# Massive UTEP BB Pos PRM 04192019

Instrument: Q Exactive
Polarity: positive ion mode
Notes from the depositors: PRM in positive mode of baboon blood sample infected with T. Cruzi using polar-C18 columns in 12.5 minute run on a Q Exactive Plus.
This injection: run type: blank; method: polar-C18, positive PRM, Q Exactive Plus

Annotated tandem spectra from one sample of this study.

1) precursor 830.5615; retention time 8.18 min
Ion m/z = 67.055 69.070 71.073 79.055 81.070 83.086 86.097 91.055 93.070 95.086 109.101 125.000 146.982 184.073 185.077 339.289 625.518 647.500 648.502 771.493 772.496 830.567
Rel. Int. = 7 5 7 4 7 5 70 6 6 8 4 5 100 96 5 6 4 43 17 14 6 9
Peaks explained: 771.493 C43H73NaO8P+, 146.982 C2H5NaO4P+, 86.097 C5H12N+. The ion is C46H82NNaO8P+. Likely class: Glycerophospholipids.

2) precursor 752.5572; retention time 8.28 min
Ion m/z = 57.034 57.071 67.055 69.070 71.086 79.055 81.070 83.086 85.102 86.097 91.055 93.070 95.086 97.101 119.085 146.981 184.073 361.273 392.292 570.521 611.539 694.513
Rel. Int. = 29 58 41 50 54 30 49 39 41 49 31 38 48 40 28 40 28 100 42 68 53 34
The ion is C43H79NO7P+. Likely class: Glycerophospholipids.

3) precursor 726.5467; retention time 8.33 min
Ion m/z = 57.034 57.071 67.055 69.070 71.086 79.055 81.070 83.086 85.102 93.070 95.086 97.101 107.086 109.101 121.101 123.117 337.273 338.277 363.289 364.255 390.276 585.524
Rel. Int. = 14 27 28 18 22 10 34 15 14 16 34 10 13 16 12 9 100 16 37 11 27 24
The ion is C41H77NO7P+. Likely class: Glycerophospholipids.

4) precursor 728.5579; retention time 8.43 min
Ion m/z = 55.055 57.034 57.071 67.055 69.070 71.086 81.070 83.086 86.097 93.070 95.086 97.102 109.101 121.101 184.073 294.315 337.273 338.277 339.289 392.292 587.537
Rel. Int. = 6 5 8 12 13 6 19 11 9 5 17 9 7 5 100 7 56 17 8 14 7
The ion is C41H79NO7P+.

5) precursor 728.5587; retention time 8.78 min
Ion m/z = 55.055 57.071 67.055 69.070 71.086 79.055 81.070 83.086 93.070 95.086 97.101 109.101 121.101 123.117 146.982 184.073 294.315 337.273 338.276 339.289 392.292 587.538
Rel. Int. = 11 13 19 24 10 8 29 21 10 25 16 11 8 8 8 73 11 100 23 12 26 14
The ion is C41H79NO7P+. Likely class: Glycerophospholipids.

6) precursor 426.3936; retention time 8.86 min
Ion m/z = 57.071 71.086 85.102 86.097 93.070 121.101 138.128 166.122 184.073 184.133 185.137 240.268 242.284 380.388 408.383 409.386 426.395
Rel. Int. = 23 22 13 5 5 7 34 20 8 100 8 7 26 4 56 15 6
Main product ions: 408.383 C26H50NO2+, 184.133 C10H18NO2+. Ion C26H52NO3+, likely [M+H]+ of C26H51NO3; structure open. Likely class: Fatty Acyls.
Possible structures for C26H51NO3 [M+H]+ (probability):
CCCCCCCCCCCCCCCCNC(=O)CCCCCCCCC(=O)O (in silico) (0.20)
other (0.80)

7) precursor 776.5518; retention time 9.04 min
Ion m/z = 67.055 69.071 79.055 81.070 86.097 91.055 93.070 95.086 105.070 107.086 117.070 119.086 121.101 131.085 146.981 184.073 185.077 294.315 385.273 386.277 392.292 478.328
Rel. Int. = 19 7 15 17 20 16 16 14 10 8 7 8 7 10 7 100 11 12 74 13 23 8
The ion is C45H79NO7P+. Likely class: Glycerophospholipids.

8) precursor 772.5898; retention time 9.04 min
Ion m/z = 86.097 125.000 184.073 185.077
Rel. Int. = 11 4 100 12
Ion C43H83NO8P+, likely [M+H]+ of C43H82NO8P; structure open. Likely class: Glycerophospholipids.

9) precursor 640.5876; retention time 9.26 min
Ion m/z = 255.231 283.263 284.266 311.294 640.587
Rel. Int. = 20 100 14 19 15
Tentative composition C39H78NO5+.

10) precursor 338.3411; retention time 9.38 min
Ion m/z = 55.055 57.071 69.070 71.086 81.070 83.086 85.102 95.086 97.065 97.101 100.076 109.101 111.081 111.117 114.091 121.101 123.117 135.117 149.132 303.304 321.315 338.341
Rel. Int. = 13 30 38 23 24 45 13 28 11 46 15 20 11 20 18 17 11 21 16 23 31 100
FA 22:1 amide, C22H43NO, [M+H]+ (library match).

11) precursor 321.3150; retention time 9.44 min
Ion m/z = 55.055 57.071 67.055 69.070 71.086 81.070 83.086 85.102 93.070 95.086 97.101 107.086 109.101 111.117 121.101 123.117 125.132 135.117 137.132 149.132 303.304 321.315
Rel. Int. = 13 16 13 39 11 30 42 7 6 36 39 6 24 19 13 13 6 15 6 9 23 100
The ion is C22H41O+. Likely class: Fatty Acyls. May be an in-source fragment of 10.

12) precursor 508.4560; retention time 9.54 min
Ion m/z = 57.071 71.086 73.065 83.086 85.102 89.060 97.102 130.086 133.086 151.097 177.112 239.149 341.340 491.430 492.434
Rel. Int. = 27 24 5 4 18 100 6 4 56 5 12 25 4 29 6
Fragments: 491.430 C28H59O6+, 239.149 C10H23O6+, 97.102 C7H13+, 85.102 C6H13+, 71.086 C5H11+, 57.071 C4H9+. Ion C28H62NO6+, likely [M+NH4]+ of C28H58O6; structure open. Likely class: Organooxygen compounds.
Possible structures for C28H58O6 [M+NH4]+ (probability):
2-[2-[2-[2-(2-octadecoxyethoxy)ethoxy]ethoxy]ethoxy]ethanol, CCCCCCCCCCCCCCCCCCOCCOCCOCCOCCOCCO (0.49)
other (0.51)

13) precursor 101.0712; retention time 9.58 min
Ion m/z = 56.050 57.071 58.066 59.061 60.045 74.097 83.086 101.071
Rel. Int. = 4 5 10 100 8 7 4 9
Ion C4H9N2O+, likely [M+H]+ of C4H8N2O; structure open.
Possible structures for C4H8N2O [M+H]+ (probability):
CC(=O)N(C)C=N (in silico) (0.20)
other (0.80)

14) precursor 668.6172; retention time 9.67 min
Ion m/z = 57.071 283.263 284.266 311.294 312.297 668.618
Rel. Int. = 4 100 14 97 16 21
Tentative composition C41H82NO5+.

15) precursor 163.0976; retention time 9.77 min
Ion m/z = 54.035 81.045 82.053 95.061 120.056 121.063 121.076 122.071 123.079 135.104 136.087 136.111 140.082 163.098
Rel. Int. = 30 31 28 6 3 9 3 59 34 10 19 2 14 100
The ion is C8H11N4+.

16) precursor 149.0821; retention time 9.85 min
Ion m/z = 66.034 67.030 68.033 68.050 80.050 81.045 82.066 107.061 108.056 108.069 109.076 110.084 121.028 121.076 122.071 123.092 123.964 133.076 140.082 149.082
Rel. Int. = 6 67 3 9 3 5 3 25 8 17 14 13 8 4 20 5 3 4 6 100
The ion is C7H9N4+.

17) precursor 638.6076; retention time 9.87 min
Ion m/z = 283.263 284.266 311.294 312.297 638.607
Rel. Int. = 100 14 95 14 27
Fragment formulas: 311.294 C20H39O2+, 283.263 C18H35O2+. The ion is C40H80NO4+.

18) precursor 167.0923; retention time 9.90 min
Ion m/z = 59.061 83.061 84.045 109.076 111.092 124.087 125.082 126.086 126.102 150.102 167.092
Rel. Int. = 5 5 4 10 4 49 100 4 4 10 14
Ion C7H11N4O+, likely [M+H]+ of C7H10N4O; structure open. Likely class: Organonitrogen compounds.
Possible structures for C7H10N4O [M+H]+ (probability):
CC(=O)Nc1nc(C)nc(C)n1 (in silico) (0.06)
CC(=O)Nc1nnc(C)c(C)n1 (in silico) (0.05)
N-[6-(methylamino)pyrimidin-4-yl]acetamide, CNc1cc(NC(C)=O)ncn1 (0.04)
other (0.85)

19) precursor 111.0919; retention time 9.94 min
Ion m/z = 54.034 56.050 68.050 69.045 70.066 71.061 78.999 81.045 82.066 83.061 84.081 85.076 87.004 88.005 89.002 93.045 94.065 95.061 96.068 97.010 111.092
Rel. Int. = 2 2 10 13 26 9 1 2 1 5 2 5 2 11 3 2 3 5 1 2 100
The ion is C6H11N2+.

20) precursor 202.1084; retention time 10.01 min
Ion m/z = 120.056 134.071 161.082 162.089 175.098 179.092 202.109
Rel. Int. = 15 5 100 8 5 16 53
Fragment formulas: 175.098 C9H11N4+, 161.082 C8H9N4+, 134.071 C7H8N3+, 120.056 C6H6N3+. The ion is C10H12N5+.

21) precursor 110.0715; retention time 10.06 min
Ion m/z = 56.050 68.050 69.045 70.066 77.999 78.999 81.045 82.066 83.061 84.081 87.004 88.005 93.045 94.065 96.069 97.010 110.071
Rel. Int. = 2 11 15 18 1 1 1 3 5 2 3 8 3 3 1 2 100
The ion is C5H8N3+.

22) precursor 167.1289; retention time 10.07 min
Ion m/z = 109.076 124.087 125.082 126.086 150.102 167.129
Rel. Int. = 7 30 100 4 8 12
The ion is C8H15N4+.

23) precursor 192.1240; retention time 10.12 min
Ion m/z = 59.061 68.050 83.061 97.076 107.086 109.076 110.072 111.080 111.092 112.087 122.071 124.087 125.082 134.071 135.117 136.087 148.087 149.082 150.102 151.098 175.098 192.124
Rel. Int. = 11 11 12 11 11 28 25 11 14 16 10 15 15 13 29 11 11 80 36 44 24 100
The ion is C9H14N5+.

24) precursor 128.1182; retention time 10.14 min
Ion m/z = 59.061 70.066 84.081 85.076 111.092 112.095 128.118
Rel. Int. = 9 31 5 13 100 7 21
Fragments: 111.092 C6H11N2+, 85.076 C4H9N2+, 84.081 C5H10N+, 70.066 C4H8N+, 59.061 C2H7N2+. The ion is C6H14N3+.
Possible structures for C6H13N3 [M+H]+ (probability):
2-(2-methyl-4,5-dihydroimidazol-1-yl)ethanamine, CC1=NCCN1CCN (0.10)
other (0.90)

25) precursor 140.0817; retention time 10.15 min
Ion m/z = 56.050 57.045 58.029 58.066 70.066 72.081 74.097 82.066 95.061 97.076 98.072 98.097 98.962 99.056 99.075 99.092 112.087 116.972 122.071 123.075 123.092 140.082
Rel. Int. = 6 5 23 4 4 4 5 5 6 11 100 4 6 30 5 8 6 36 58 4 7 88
The ion is C6H10N3O+.
